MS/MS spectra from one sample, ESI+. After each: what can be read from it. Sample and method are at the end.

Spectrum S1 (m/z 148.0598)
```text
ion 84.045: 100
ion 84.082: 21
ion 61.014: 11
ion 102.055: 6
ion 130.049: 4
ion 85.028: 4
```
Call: Best structure, with high confidence: glutamic acid, NC(CCC(=O)O)C(=O)O (C5H9NO4, [M+H]+). Likely class: Carboxylic acids and derivatives. tR 0.3 min.
Peak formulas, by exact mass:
84.045 C4H6NO+ (CH2O2 + H2O lost)
85.028 C4H5O2+ (CH5NO2 lost)
102.055 C4H8NO2+ (CH2O2 lost)
Candidates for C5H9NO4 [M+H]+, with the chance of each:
glutamic acid, NC(CCC(=O)O)C(=O)O: 97%
something else: 3%

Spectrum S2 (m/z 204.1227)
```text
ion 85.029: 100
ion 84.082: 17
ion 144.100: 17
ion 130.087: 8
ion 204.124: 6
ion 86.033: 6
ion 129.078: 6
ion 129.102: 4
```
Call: The ion is C9H18NO4+. tR 0.3 min.
Peak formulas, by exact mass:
84.082 C5H10N+
85.029 C4H5O2+
130.087 C6H12NO2+ (C3H6O2 lost)
204.124 C9H18NO4+ precursor

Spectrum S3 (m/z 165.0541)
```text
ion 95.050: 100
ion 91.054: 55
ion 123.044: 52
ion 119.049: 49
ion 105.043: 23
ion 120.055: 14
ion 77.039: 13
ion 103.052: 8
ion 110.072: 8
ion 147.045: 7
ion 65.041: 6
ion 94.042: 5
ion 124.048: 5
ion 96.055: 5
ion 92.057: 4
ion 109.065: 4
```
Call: The ion is C9H9O3+. tR 0.3 min.
Peak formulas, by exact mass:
77.039 C6H5+ (C3H4O3 lost)
91.054 C7H7+ (C2H2O3 lost)
95.050 C6H7O+ (C3H2O2 lost)
109.065 C7H9O+ (C2O2 lost)
119.049 C8H7O+ (CH2O2 lost)
123.044 C7H7O2+ (C2H2O lost)
147.045 C9H7O2+ (H2O lost)

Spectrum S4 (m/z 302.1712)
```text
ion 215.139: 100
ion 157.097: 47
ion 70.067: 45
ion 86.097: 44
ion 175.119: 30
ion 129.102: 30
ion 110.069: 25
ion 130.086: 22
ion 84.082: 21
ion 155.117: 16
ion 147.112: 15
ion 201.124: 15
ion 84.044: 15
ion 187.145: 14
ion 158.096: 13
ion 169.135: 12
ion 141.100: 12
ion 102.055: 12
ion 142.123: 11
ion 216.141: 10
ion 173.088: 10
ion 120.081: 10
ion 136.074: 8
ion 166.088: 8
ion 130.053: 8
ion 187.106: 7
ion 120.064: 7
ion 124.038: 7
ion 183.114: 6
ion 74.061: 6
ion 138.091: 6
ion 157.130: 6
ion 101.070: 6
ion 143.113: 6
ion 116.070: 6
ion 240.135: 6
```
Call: C13H24N3O5+; most likely C13H23N3O5 as [M+H]+. No structure assigned. tR 0.6 min.
Peak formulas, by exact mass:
70.067 C4H8N+
74.061 C3H8NO+
84.044 C4H6NO+
84.082 C5H10N+
86.097 C5H12N+
101.070 C4H9N2O+
102.055 C4H8NO2+
116.070 C5H10NO2+
129.102 C6H13N2O+
130.086 C6H12NO2+
138.091 C8H12NO+
142.123 C8H16NO+
147.112 C6H15N2O2+
155.117 C8H15N2O+
157.097 C7H13N2O2+
158.096 C11H12N+
169.135 C9H17N2O+
183.114 C9H15N2O2+
187.145 C9H19N2O2+
201.124 C9H17N2O3+
215.139 C10H19N2O3+ (C3H5NO2 lost)
240.135 C11H18N3O3+ (C2H6O2 lost)

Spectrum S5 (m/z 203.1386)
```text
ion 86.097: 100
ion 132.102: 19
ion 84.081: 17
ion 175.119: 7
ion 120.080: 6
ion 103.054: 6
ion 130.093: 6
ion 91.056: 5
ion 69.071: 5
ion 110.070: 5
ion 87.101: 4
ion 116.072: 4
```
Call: C9H19N2O3+; most likely C9H18N2O3 as [M+H]+. No structure assigned. Likely class: Carboxylic acids and derivatives. tR 0.6 min.
Peak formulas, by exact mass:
69.071 C5H9+
84.081 C5H10N+
86.097 C5H12N+
103.054 C8H7+
116.072 C5H10NO2+ (C4H9NO lost)
132.102 C6H14NO2+ (C3H5NO lost)
Candidates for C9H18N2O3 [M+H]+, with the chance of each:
Ala-Ile, CCC(C)C(NC(=O)C(C)N)C(=O)O: 13%
Ala-Leu, CC(C)CC(NC(=O)C(C)N)C(=O)O: 4%
something else: 83%

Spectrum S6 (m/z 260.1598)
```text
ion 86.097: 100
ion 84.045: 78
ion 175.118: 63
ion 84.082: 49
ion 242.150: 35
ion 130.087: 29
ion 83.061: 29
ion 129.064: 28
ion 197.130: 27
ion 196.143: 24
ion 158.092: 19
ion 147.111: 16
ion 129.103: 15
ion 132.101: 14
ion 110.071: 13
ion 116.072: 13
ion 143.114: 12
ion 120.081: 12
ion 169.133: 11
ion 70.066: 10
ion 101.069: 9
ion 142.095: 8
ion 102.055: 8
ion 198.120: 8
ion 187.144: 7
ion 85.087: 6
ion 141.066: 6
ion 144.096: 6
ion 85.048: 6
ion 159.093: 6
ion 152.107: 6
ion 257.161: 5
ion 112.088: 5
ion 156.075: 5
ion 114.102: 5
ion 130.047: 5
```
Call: C11H22N3O4+; most likely C11H21N3O4 as [M+H]+. No structure assigned. Likely class: Carboxylic acids and derivatives. tR 0.6 min.
Peak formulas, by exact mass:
70.066 C4H8N+
83.061 C4H7N2+
84.045 C4H6NO+
84.082 C5H10N+
86.097 C5H12N+
102.055 C4H8NO2+
110.071 C5H8N3+
112.088 C5H10N3+
114.102 C5H12N3+
116.072 C5H10NO2+
129.103 C6H13N2O+
130.087 C6H12NO2+
132.101 C6H14NO2+
141.066 C6H9N2O2+
152.107 C9H14NO+
158.092 C6H12N3O2+
169.133 C9H17N2O+ (C2H5NO3 lost)
187.144 C9H19N2O2+ (C2H3NO2 lost)
196.143 C10H18N3O+ (CH2O2 + H2O lost)
197.130 C10H17N2O2+ (CH5NO2 lost)
242.150 C11H20N3O3+ (H2O lost)

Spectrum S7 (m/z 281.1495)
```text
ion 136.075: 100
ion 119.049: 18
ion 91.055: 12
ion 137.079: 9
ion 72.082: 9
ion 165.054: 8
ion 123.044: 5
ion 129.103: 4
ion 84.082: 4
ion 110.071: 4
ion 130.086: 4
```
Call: C14H21N2O4+; most likely C14H20N2O4 as [M+H]+. No structure assigned. tR 0.7 min.
Peak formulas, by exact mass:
72.082 C4H10N+
84.082 C5H10N+
91.055 C7H7+
119.049 C8H7O+
123.044 C7H7O2+
129.103 C6H13N2O+
130.086 C6H12NO2+
136.075 C8H10NO+
165.054 C9H9O3+
Candidates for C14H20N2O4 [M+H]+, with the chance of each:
CCCC(N)C(=O)NC(Cc1ccc(O)cc1)C(=O)O: 11%
Tyrosyl-Valine, CC(C)C(NC(=O)C(N)Cc1ccc(O)cc1)C(=O)O: 5%
CCC(CN)C(=O)NC(Cc1ccc(O)cc1)C(=O)O: 3%
something else: 81%

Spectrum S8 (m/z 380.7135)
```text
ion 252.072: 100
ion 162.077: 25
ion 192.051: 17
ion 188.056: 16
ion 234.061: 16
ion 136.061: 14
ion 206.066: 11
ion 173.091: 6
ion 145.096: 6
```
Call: No confident match or formula. tR 0.7 min.

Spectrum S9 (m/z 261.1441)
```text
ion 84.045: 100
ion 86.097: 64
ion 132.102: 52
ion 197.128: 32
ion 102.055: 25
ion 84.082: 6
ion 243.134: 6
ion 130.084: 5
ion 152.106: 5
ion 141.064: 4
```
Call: C11H21N2O5+; most likely C11H20N2O5 as [M+H]+. No structure assigned. tR 0.7 min.
Peak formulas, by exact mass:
84.045 C4H6NO+
84.082 C5H10N+
86.097 C5H12N+
102.055 C4H8NO2+
132.102 C6H14NO2+
152.106 C9H14NO+
197.128 C10H17N2O2+ (CH2O2 + H2O lost)
243.134 C11H19N2O4+ (H2O lost)
Candidates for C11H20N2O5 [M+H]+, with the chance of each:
Glu-Leu, CC(C)CC(NC(=O)C(N)CCC(=O)O)C(=O)O: 50%
glutamylisoleucine, CCC(C)C(NC(=O)C(N)CCC(=O)O)C(=O)O: 4%
something else: 46%

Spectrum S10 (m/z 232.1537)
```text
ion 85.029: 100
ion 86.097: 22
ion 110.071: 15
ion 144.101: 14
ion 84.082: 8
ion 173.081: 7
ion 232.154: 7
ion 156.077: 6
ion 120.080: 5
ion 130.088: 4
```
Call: The ion is C11H22NO4+. tR 0.8 min.
Peak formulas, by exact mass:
84.082 C5H10N+
85.029 C4H5O2+
86.097 C5H12N+
173.081 C8H13O4+ (C3H9N lost)
232.154 C11H22NO4+ precursor

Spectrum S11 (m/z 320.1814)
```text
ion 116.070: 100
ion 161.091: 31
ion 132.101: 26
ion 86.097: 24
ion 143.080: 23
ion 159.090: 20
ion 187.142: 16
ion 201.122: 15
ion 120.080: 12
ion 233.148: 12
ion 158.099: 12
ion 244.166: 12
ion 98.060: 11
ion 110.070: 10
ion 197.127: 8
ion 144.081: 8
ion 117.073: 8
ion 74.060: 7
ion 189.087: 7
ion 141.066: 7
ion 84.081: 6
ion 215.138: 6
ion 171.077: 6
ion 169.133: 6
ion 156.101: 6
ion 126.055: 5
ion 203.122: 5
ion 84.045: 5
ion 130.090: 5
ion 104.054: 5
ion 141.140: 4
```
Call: C13H26N3O6+; most likely C13H25N3O6 as [M+H]+. No structure assigned. tR 0.8 min.
Peak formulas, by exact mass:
74.060 C3H8NO+
84.045 C4H6NO+
84.081 C5H10N+
86.097 C5H12N+
98.060 C5H8NO+
110.070 C5H8N3+
116.070 C5H10NO2+
126.055 C6H8NO2+
132.101 C6H14NO2+
141.066 C6H9N2O2+
141.140 C8H17N2+
156.101 C8H14NO2+
169.133 C9H17N2O+
171.077 C7H11N2O3+
189.087 C7H13N2O4+
201.122 C9H17N2O3+
215.138 C10H19N2O3+
233.148 C10H21N2O4+ (C3H5NO2 lost)
244.166 C11H22N3O3+ (C2H4O3 lost)
Candidates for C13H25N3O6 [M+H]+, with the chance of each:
Ser-Thr-Ile, CCC(C)C(NC(=O)C(NC(=O)C(N)CO)C(C)O)C(=O)O: 14%
Ser-Thr-Leu, CC(C)CC(NC(=O)C(NC(=O)C(N)CO)C(C)O)C(=O)O: 10%
something else: 76%

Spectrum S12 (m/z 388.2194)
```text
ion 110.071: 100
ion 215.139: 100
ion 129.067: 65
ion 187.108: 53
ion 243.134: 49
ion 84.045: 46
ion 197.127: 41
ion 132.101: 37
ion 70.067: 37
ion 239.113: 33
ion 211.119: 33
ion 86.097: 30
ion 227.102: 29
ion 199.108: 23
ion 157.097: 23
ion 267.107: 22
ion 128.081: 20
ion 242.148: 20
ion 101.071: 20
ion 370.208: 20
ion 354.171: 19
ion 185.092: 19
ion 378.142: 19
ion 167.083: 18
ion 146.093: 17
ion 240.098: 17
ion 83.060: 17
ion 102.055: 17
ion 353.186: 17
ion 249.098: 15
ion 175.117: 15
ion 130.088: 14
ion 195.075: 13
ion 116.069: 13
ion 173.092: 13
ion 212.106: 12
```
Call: C16H30N5O6+; most likely C16H29N5O6 as [M+H]+. No structure assigned. tR 0.8 min.
Peak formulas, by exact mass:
70.067 C4H8N+
83.060 C4H7N2+
84.045 C4H6NO+
86.097 C5H12N+
101.071 C4H9N2O+
102.055 C4H8NO2+
110.071 C5H8N3+
129.067 C5H9N2O2+
132.101 C6H14NO2+
146.093 C5H12N3O2+
167.083 C8H11N2O2+
173.092 C7H13N2O3+
185.092 C8H13N2O3+
187.108 C8H15N2O3+
199.108 C9H15N2O3+
215.139 C10H19N2O3+
239.113 C10H15N4O3+
240.098 C10H14N3O4+
243.134 C11H19N2O4+
370.208 C16H28N5O5+ (H2O lost)
Candidates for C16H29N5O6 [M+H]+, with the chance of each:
Gln-Gln-Ile, CCC(C)C(NC(=O)C(CCC(N)=O)NC(=O)C(N)CCC(N)=O)C(=O)O: 9%
Gln-Gln-Leu, CC(C)CC(NC(=O)C(CCC(N)=O)NC(=O)C(N)CCC(N)=O)C(=O)O: 5%
something else: 86%

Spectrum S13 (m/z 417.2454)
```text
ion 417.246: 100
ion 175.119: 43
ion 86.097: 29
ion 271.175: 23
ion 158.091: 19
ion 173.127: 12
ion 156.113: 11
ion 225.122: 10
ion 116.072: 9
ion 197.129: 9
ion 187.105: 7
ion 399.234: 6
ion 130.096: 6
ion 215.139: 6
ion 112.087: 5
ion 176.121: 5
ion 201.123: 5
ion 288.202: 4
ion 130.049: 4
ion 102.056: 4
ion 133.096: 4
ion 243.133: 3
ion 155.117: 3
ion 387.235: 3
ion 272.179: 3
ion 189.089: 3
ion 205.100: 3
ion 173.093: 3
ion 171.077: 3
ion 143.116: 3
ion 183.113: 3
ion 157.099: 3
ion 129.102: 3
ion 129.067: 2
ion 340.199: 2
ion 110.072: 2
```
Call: C17H33N6O6+; most likely C17H32N6O6 as [M+H]+. No structure assigned. Likely class: Polypeptides. tR 0.9 min.
Peak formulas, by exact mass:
86.097 C5H12N+
102.056 C4H8NO2+
110.072 C5H8N3+
112.087 C5H10N3+
116.072 C5H10NO2+
129.067 C5H9N2O2+
129.102 C6H13N2O+
130.049 C5H8NO3+
155.117 C8H15N2O+
156.113 C7H14N3O+
157.099 C7H13N2O2+
171.077 C7H11N2O3+
173.093 C7H13N2O3+
175.119 C6H15N4O2+
183.113 C9H15N2O2+
197.129 C10H17N2O2+
215.139 C10H19N2O3+
288.202 C12H26N5O3+
340.199 C15H26N5O4+ (C2H7NO2 lost)
387.235 C16H31N6O5+ (CH2O lost)
399.234 C17H31N6O5+ (H2O lost)
417.246 C17H33N6O6+ precursor

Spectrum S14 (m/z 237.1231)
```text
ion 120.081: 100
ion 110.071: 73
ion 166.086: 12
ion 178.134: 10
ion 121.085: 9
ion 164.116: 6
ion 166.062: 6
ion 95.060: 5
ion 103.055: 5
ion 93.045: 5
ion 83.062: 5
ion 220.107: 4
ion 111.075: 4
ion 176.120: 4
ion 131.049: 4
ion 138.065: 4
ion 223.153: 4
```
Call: C12H17N2O3+; most likely C12H16N2O3 as [M+H]+. No structure assigned. tR 1.0 min.
Peak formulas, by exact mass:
83.062 C4H7N2+
93.045 C5H5N2+
95.060 C5H7N2+
103.055 C8H7+
131.049 C9H7O+
166.086 C9H12NO2+ (C3H5NO lost)

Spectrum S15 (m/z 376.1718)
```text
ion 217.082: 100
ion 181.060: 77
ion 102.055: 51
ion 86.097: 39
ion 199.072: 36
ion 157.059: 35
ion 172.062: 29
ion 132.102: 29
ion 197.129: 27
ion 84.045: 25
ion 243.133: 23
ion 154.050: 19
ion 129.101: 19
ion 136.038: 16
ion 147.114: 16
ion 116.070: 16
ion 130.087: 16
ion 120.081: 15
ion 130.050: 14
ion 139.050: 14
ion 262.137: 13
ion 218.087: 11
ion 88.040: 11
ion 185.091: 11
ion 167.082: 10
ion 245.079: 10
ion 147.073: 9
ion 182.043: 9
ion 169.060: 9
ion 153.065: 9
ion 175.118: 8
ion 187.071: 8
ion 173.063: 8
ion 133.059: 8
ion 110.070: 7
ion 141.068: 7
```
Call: C15H26N3O8+; most likely C15H25N3O8 as [M+H]+. No structure assigned. tR 1.1 min.
Peak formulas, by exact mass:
84.045 C4H6NO+
86.097 C5H12N+
88.040 C3H6NO2+
102.055 C4H8NO2+
116.070 C5H10NO2+
130.050 C5H8NO3+
130.087 C6H12NO2+
132.102 C6H14NO2+
139.050 C6H7N2O2+
147.114 C6H15N2O2+
153.065 C7H9N2O2+
154.050 C7H8NO3+
167.082 C8H11N2O2+
172.062 C7H10NO4+
181.060 C8H9N2O3+
185.091 C8H13N2O3+
187.071 C7H11N2O4+
197.129 C10H17N2O2+
199.072 C8H11N2O4+
217.082 C8H13N2O5+
243.133 C11H19N2O4+
245.079 C9H13N2O6+
Candidates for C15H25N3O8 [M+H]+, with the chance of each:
Asp-Glu-Leu, CC(C)CC(NC(=O)C(CCC(=O)O)NC(=O)C(N)CC(=O)O)C(=O)O: 10%
Asp-Glu-Ile, CCC(C)C(NC(=O)C(CCC(=O)O)NC(=O)C(N)CC(=O)O)C(=O)O: 7%
Glu-Asp-Ile, CCC(C)C(NC(=O)C(CC(=O)O)NC(=O)C(N)CCC(=O)O)C(=O)O: 4%
something else: 79%

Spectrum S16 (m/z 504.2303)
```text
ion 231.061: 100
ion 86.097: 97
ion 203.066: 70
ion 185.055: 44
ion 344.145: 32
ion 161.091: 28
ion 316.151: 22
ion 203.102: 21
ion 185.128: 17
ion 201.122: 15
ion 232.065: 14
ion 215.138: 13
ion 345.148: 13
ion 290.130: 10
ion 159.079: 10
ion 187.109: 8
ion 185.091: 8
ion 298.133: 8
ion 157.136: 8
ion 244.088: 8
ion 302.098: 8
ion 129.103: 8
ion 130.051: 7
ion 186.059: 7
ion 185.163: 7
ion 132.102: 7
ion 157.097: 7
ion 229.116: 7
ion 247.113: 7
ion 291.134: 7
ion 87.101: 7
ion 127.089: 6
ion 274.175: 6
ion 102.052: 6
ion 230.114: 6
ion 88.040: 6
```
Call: C20H34N5O10+; most likely C20H33N5O10 as [M+H]+. No structure assigned. tR 1.1 min.
Peak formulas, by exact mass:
86.097 C5H12N+
88.040 C3H6NO2+
129.103 C6H13N2O+
130.051 C5H8NO3+
132.102 C6H14NO2+
157.097 C7H13N2O2+
185.128 C9H17N2O2+
187.109 C8H15N2O3+
203.066 C7H11N2O5+
215.138 C10H19N2O3+
229.116 C5H17N4O6+
230.114 C9H16N3O4+
231.061 C8H11N2O6+
274.175 C12H24N3O4+
290.130 C6H20N5O8+
291.134 C15H19N2O4+
316.151 C13H22N3O6+
Candidates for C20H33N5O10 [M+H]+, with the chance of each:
CC(C)CC(NC(=O)C(CC(=O)O)NC(=O)C(N)CC(=O)O)C(=O)NC(C)C(=O)NC(C)C(=O)O (in silico): 19%
something else: 81%

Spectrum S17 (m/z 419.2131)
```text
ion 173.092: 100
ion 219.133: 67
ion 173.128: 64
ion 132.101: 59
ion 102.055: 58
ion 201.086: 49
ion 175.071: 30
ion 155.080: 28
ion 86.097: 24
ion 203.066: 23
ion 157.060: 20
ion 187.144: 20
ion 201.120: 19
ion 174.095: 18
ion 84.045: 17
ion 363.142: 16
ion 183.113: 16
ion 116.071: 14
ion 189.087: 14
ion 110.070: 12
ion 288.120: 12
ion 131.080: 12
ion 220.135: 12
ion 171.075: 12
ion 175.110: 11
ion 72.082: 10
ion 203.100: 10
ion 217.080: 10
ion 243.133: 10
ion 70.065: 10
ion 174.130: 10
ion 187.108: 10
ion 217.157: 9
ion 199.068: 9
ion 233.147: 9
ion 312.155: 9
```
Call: C17H31N4O8+; most likely C17H30N4O8 as [M+H]+. No structure assigned. tR 1.2 min.
Peak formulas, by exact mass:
70.065 C4H8N+
72.082 C4H10N+
84.045 C4H6NO+
86.097 C5H12N+
102.055 C4H8NO2+
110.070 C5H8N3+
116.071 C5H10NO2+
132.101 C6H14NO2+
157.060 C6H9N2O3+
173.092 C7H13N2O3+
173.128 C8H17N2O2+
175.071 C6H11N2O4+
183.113 C9H15N2O2+
187.108 C8H15N2O3+
187.144 C9H19N2O2+
189.087 C7H13N2O4+
201.086 C8H13N2O4+
203.066 C7H11N2O5+
217.157 C10H21N2O3+
219.133 C9H19N2O4+
243.133 C11H19N2O4+
288.120 C11H18N3O6+
312.155 C14H22N3O5+

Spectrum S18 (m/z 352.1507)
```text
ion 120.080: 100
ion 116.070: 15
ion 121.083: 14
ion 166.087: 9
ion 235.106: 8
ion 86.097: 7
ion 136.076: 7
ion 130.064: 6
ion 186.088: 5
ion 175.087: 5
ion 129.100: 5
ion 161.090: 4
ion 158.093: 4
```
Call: C16H22N3O6+; most likely C16H21N3O6 as [M+H]+. No structure assigned. tR 1.3 min.
Peak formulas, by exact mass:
86.097 C5H12N+
116.070 C5H10NO2+
130.064 C9H8N+
136.076 C8H10NO+
158.093 C6H12N3O2+
166.087 C9H12NO2+
175.087 C10H11N2O+
186.088 C7H12N3O3+

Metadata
Organism or sample type: Mus musculus
Mass spectrometer: impact
Method: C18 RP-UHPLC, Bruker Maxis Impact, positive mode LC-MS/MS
Keywords: GNPS, Metabolomics, mus musculus
